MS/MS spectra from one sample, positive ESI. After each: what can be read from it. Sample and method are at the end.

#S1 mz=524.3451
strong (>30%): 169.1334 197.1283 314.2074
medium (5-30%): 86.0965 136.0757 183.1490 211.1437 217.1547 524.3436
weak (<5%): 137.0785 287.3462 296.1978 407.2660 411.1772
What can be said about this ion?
Ion formula C26H46N5O6+; adduct and structure open. Another ion of the same compound would help confirm this. Eluted at 4.2 min.
Annotated peaks: 86.0965 C5H12N+ | 136.0757 C8H10NO+ | 169.1334 C9H17N2O+ | 183.1490 C10H19N2O+ | 197.1283 C10H17N2O2+ | 211.1437 C11H19N2O2+ | 217.1547 C10H21N2O3+ | 314.2074 C15H28N3O4+ | 407.2660 C21H35N4O4+ loss of C5H11NO2 | 524.3436 C26H46N5O6+ (precursor)

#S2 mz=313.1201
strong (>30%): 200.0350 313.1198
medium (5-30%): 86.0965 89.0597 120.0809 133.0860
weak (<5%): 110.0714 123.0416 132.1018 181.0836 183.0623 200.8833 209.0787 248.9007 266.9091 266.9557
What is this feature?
Likely formula C12H22N2O4S ([M+Na]+, ion C12H22N2NaO4S+). Another ion of the same compound would help confirm this. Eluted at 4.2 min.
Annotated peaks: 86.0965 C5H12N+ | 89.0597 C4H9O2+ | 120.0809 C8H10N+ loss of C4H12NNaO4S | 123.0416 C5H8NaO2+ loss of C7H14N2O2S | 133.0860 C6H13O3+ loss of C6H9N2NaOS | 181.0836 C8H14NaO3+ loss of C4H8N2OS | 183.0623 C7H12NaO4+ loss of C5H10N2S | 200.0350 C6H11NNaO3S+ loss of C6H11NO | 209.0787 C9H14NaO4+ loss of C3H8N2S | 313.1198 C12H22N2NaO4S+ (precursor)

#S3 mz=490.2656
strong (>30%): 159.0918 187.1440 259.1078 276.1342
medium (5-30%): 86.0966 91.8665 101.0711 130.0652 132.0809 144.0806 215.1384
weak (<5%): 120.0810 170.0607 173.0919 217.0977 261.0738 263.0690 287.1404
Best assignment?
Likely formula C24H35N5O6 ([M+H]+, ion C24H36N5O6+). Likely class: Polypeptides. Eluted at 4.2 min.
Annotated peaks: 86.0966 C5H12N+ | 101.0711 C4H9N2O+ | 120.0810 C8H10N+ | 130.0652 C9H8N+ | 132.0809 C9H10N+ | 144.0806 C10H10N+ | 159.0918 C10H11N2+ | 187.1440 C9H19N2O2+ | 215.1384 C10H19N2O3+ | 259.1078 C14H15N2O3+ | 276.1342 C14H18N3O3+ | 287.1404 C16H19N2O3+

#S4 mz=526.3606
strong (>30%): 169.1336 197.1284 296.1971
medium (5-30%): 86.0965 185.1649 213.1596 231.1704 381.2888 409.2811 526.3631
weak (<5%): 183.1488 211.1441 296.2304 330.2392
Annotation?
Likely formula C26H47N5O6 ([M+H]+, ion C26H48N5O6+). Likely class: Polypeptides. Eluted at 4.3 min.
Annotated peaks: 86.0965 C5H12N+ | 169.1336 C9H17N2O+ | 185.1649 C10H21N2O+ | 197.1284 C10H17N2O2+ | 213.1596 C11H21N2O2+ | 231.1704 C11H23N2O3+ | 296.1971 C15H26N3O3+ | 409.2811 C21H37N4O4+ loss of C5H11NO2 | 526.3631 C26H48N5O6+ (precursor)

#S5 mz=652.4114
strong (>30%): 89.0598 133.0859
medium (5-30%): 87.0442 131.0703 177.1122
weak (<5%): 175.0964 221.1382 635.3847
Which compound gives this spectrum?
Tentative: HO-PEG14-OH (C28H58O15, [M+NH4]+), OCCOCCOCCOCCOCCOCCOCCOCCOCCOCCOCCOCCOCCOCCO, or a close isomer. Eluted at 4.3 min.
Annotated peaks: 87.0442 C4H7O2+ | 89.0598 C4H9O2+ | 131.0703 C6H11O3+ | 133.0859 C6H13O3+ | 175.0964 C8H15O4+ | 177.1122 C8H17O4+ | 221.1382 C10H21O5+

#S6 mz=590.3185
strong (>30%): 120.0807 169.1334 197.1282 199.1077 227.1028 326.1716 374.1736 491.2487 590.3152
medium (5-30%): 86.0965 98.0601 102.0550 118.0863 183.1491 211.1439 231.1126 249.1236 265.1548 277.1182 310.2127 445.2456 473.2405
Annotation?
Likely formula C29H43N5O8 ([M+H]+, ion C29H44N5O8+). Eluted at 4.3 min.
Possible structures for C29H43N5O8 [M+H]+ (probability): 21% CC(C)C(N)C(=O)N1CCCC1C(=O)NC(CCC(=O)O)C(=O)NC(Cc1ccccc1)C(=O)NC(C(=O)O)C(C)C (in silico) | 79% not listed
Annotated peaks: 86.0965 C5H12N+ | 98.0601 C5H8NO+ | 102.0550 C4H8NO2+ | 118.0863 C5H12NO2+ | 120.0807 C8H10N+ | 169.1334 C9H17N2O+ | 183.1491 C10H19N2O+ | 197.1282 C10H17N2O2+ | 199.1077 C9H15N2O3+ | 211.1439 C11H19N2O2+ | 227.1028 C10H15N2O4+ | 231.1126 C13H15N2O2+ | 249.1236 C13H17N2O3+ | 265.1548 C14H21N2O3+ | 277.1182 C14H17N2O4+ | 310.2127 C16H28N3O3+ | 326.1716 C15H24N3O5+ | 374.1736 C21H26O6+• | 445.2456 C23H33N4O5+ loss of C6H11NO3 | 473.2405 C24H33N4O6+ loss of C5H11NO2 | 491.2487 C24H35N4O7+ loss of C5H9NO | 590.3152 C29H44N5O8+ (precursor)

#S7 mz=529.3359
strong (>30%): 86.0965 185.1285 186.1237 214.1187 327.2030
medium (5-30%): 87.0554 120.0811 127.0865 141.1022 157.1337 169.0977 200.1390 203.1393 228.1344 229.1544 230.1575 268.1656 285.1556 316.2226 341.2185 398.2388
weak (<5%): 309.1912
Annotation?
Likely formula C24H44N6O7 ([M+H]+, ion C24H45N6O7+). Eluted at 4.4 min.
Annotated peaks: 86.0965 C5H12N+ | 87.0554 C3H7N2O+ | 120.0811 C8H10N+ | 127.0865 C6H11N2O+ | 141.1022 C7H13N2O+ | 157.1337 C8H17N2O+ | 169.0977 C8H13N2O2+ | 185.1285 C9H17N2O2+ | 186.1237 C8H16N3O2+ | 200.1390 C9H18N3O2+ | 203.1393 C9H19N2O3+ | 214.1187 C9H16N3O3+ | 228.1344 C10H18N3O3+ | 229.1544 C11H21N2O3+ | 268.1656 C13H22N3O3+ | 285.1556 C12H21N4O4+ | 316.2226 C15H30N3O4+ | 327.2030 C15H27N4O4+ | 341.2185 C16H29N4O4+ loss of C8H16N2O3 | 398.2388 C18H32N5O5+ loss of C6H13NO2

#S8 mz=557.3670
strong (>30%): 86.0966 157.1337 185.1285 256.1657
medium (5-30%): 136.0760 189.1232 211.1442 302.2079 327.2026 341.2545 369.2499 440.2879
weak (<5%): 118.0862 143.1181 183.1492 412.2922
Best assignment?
Likely formula C26H48N6O7 ([M+H]+, ion C26H49N6O7+). Eluted at 4.4 min.
Annotated peaks: 86.0966 C5H12N+ | 118.0862 C5H12NO2+ | 136.0760 C8H10NO+ | 157.1337 C8H17N2O+ | 185.1285 C9H17N2O2+ | 189.1232 C8H17N2O3+ | 211.1442 C11H19N2O2+ | 256.1657 C12H22N3O3+ | 302.2079 C14H28N3O4+ | 327.2026 C15H27N4O4+ | 341.2545 C17H33N4O3+ | 369.2499 C18H33N4O4+ loss of C8H16N2O3 | 440.2879 C21H38N5O5+ loss of C5H11NO2

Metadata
Organism: Escherichia coli
Acquired on: Q Exactive
Preparation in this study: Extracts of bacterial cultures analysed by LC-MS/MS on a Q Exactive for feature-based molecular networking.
Run details: strain: Nissle
Project: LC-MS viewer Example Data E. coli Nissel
